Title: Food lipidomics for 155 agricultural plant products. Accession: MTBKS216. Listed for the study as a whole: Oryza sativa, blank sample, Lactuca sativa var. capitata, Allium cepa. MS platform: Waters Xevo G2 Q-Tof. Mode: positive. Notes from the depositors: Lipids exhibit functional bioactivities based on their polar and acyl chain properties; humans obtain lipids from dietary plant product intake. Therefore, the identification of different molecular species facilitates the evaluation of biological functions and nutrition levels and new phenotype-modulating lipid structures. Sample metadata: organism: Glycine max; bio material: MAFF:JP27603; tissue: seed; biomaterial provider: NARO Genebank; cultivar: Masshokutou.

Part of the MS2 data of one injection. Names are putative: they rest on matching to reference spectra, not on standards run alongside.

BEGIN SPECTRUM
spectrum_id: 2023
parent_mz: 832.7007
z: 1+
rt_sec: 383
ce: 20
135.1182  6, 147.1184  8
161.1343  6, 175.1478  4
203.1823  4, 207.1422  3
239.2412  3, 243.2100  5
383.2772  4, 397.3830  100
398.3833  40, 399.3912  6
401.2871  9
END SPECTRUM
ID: C51H90O7, seen as [M+NH4]+. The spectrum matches Sitoindoside I, CCCCCCCCCCCCCCCC(=O)OCC1OC(OC2CCC3(C)C(=CCC4C3CCC3(C)C(C(C)CCC(CC)C(C)C)CCC43)C2)C(O)C(O)C1O (MSI level 2). Chain isomers are possible. Compound class: Steroids and steroid derivatives.
Fragment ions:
175.1478 C13H19+
243.2100 C18H27+
383.2772 C22H39O5+
397.3830 C29H49+

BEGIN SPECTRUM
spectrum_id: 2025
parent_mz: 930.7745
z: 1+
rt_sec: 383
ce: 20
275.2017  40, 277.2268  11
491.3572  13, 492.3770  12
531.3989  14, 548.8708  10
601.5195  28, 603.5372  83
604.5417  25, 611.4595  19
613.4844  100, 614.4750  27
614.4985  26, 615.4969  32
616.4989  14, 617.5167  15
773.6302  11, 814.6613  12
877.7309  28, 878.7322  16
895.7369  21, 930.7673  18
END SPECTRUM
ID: Ion formula C57H104NO8+; adduct and structure open. Class: Glycerolipids. Confidence 0.97.
Fragment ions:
275.2017 C18H27O2+
491.3572 C26H51O8+
492.3770 C37H48+•
601.5195 C39H69O4+
603.5372 C39H71O4+
613.4844 C39H65O5+
614.4985 C35H68NO7+
615.4969 C39H67O5+
617.5167 C39H69O5+
773.6302 C48H85O7+ (loss of C9H19NO)
877.7309 C57H97O6+ (loss of 2 H2O + NH3)
878.7322 C57H98O6+•
895.7369 C57H99O7+ (loss of H2O + NH3)
930.7673 C57H104NO8+ (precursor)

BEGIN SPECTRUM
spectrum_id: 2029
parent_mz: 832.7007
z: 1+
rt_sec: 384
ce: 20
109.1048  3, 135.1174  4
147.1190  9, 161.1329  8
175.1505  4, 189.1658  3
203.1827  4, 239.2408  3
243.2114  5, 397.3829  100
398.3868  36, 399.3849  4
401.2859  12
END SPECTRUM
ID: Sitoindoside I, C51H90O7, [M+NH4]+, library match (level 2). SMILES CCCCCCCCCCCCCCCC(=O)OCC1OC(OC2CCC3(C)C(=CCC4C3CCC3(C)C(C(C)CCC(CC)C(C)C)CCC43)C2)C(O)C(O)C1O The spectrum does not place double bonds or branches. Belongs to Steroids and steroid derivatives.
Fragment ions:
135.1174 C10H15+
161.1329 C12H17+
243.2114 C18H27+
397.3829 C29H49+
401.2859 C29H37O+

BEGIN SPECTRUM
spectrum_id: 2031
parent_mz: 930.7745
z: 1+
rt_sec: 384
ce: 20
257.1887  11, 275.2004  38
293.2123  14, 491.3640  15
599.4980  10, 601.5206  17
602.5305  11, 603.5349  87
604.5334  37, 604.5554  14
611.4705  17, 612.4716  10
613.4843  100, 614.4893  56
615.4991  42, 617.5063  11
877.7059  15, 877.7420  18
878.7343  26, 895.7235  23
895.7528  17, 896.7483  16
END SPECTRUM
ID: Ion formula C57H104NO8+; adduct and structure open. Class: Glycerolipids. Confidence 0.97.
Fragment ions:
257.1887 C18H25O+
275.2004 C18H27O2+
293.2123 C18H29O3+
601.5206 C39H69O4+
602.5305 C39H70O4+•
603.5349 C39H71O4+
604.5334 C38H70NO4+
604.5554 C43H72O+•
612.4716 C39H64O5+•
613.4843 C39H65O5+
614.4893 C39H66O5+•
615.4991 C39H67O5+
878.7343 C57H98O6+•
896.7483 C57H100O7+•

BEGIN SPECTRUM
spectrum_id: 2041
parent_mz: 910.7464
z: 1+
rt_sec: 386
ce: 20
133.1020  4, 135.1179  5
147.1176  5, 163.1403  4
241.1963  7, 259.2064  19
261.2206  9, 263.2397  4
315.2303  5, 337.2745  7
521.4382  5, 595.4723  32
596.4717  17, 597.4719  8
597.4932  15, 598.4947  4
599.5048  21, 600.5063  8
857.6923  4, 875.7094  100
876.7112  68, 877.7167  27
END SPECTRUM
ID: Ion formula C57H100NO7+; adduct and structure open. Class: Glycerolipids. Confidence 0.99.
Fragment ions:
133.1020 C10H13+
147.1176 C11H15+
241.1963 C18H25+
259.2064 C18H27O+
261.2206 C18H29O+
315.2303 C21H31O2+
337.2745 C21H37O3+
595.4723 C39H63O4+
597.4719 C35H65O7+
599.5048 C39H67O4+
875.7094 C57H95O6+ (loss of H2O + NH3)
876.7112 C56H94NO6+ (loss of CH6O)

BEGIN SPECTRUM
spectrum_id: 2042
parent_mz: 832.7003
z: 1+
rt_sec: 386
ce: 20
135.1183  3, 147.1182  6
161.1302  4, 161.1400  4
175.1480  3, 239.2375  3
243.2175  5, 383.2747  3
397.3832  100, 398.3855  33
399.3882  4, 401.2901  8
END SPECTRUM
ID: Sitoindoside I, C51H90O7, [M+NH4]+, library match (level 2). SMILES CC12CCC(OC3OC(COC(=O)CCCCCCCCCCCCCCC)C(O)C(O)C3O)CC1=CCC1C2CCC2(C)C(C(C)CCC(CC)C(C)C)CCC12 The spectrum does not place double bonds or branches. Class: Lipids and lipid-like molecules / Steroids and steroid derivatives.
Fragment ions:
175.1480 C13H19+
239.2375 C16H31O+
397.3832 C29H49+
401.2901 C22H41O6+

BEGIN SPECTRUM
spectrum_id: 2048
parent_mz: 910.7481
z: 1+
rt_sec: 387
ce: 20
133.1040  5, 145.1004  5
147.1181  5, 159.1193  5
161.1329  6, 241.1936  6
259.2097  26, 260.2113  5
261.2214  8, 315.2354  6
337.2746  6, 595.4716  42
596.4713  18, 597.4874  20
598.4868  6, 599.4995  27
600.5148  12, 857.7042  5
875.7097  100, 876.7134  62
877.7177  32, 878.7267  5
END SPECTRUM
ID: Ion formula C57H100NO7+; adduct and structure open. Class: Glycerolipids. Confidence 0.99.
Fragment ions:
145.1004 C11H13+
161.1329 C12H17+
261.2214 C18H29O+
337.2746 C21H37O3+
595.4716 C39H63O4+
597.4874 C39H65O4+
600.5148 C39H68O4+•
857.7042 C57H93O5+ (loss of 2 H2O + NH3)
875.7097 C57H95O6+ (loss of H2O + NH3)
877.7177 C56H95NO6+•
878.7267 C56H96NO6+ (loss of CH4O)

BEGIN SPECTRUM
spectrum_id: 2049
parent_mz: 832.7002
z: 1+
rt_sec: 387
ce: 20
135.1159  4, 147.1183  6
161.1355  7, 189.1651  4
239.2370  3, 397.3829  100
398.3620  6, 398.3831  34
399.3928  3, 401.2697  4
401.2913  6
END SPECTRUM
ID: Level 2: Sitoindoside I | C51H90O7 | [M+NH4]+ | C(CCCCCCCCC)CCCCCC(=O)OCC1OC(OC2CCC3(C)C(=CCC4C3CCC3(C)C(C(C)CCC(CC)C(C)C)CCC43)C2)C(O)C(O)C1O The spectrum does not place double bonds or branches. Belongs to Lipids and lipid-like molecules > Steroids and steroid derivatives.
Fragment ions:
135.1159 C10H15+
239.2370 C16H31O+
397.3829 C29H49+
401.2913 C22H41O6+

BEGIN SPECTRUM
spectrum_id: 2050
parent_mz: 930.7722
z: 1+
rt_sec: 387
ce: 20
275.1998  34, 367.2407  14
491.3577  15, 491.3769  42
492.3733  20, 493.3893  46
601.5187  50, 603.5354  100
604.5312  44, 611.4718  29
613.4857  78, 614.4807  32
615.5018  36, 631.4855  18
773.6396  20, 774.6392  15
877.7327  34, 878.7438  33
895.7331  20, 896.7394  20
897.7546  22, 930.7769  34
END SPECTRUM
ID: Ion formula C57H104NO8+; adduct and structure open. Class: Glycerolipids. Confidence 0.94.
Fragment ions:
275.1998 C18H27O2+
367.2407 C28H31+
491.3577 C26H51O8+
491.3769 C33H49NO2+•
492.3733 C37H48+•
493.3893 C30H53O5+
601.5187 C39H69O4+
603.5354 C39H71O4+
604.5312 C38H70NO4+
613.4857 C39H65O5+
614.4807 C38H64NO5+
615.5018 C39H67O5+
774.6392 C48H86O7+•
877.7327 C57H97O6+ (loss of 2 H2O + NH3)
878.7438 C53H100NO8+ (loss of C4H4)
930.7769 C57H104NO8+ (precursor)

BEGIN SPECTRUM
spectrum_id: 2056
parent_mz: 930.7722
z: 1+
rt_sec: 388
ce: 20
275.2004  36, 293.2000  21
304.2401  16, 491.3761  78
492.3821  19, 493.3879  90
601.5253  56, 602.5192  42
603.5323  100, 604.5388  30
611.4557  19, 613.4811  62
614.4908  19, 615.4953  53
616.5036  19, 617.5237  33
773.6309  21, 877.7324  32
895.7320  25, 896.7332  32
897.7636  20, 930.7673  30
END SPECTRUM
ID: Ion formula C57H104NO8+; adduct and structure open. Class: Glycerolipids. Confidence 0.94.
Fragment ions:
275.2004 C18H27O2+
293.2000 C17H27NO3+•
304.2401 C20H32O2+•
493.3879 C30H53O5+
603.5323 C39H71O4+
613.4811 C39H65O5+
614.4908 C39H66O5+•
615.4953 C39H67O5+
616.5036 C39H68O5+•
773.6309 C48H85O7+ (loss of C9H19NO)
877.7324 C57H97O6+ (loss of 2 H2O + NH3)
896.7332 C56H98NO7+ (loss of CH6O)
930.7673 C57H104NO8+ (precursor)

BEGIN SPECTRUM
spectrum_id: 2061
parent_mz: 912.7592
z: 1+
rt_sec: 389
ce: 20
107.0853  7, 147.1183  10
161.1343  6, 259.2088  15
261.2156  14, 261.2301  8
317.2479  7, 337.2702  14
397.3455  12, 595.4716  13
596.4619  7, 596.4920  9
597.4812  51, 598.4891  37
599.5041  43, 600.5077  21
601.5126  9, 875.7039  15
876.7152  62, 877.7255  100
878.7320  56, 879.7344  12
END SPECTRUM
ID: Level 3: C57H98O7 | [M+NH4]+ | TG 54:6;O or isomer. Only the total of carbons and double bonds is known. Class: triacylglycerol.
Fragment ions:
107.0853 C8H11+
317.2479 C21H33O2+
595.4716 C39H63O4+
599.5041 C39H67O4+
877.7255 C57H97O6+ (loss of H2O + NH3)
878.7320 C57H98O6+•

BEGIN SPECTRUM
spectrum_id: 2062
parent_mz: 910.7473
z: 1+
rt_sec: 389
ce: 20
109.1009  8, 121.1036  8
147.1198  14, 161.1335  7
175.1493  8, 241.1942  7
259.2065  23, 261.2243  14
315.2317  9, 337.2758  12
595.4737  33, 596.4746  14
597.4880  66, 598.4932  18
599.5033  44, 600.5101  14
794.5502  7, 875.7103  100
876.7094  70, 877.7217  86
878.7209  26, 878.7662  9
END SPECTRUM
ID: Ion formula C57H100NO7+; adduct and structure open. Class: Glycerolipids. Confidence 0.99.
Fragment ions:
109.1009 C8H13+
241.1942 C18H25+
259.2065 C18H27O+
315.2317 C21H31O2+
595.4737 C39H63O4+
597.4880 C39H65O4+
599.5033 C39H67O4+
600.5101 C39H68O4+•
875.7103 C57H95O6+ (loss of H2O + NH3)
876.7094 C56H94NO6+ (loss of CH6O)
878.7209 C56H96NO6+ (loss of CH4O)
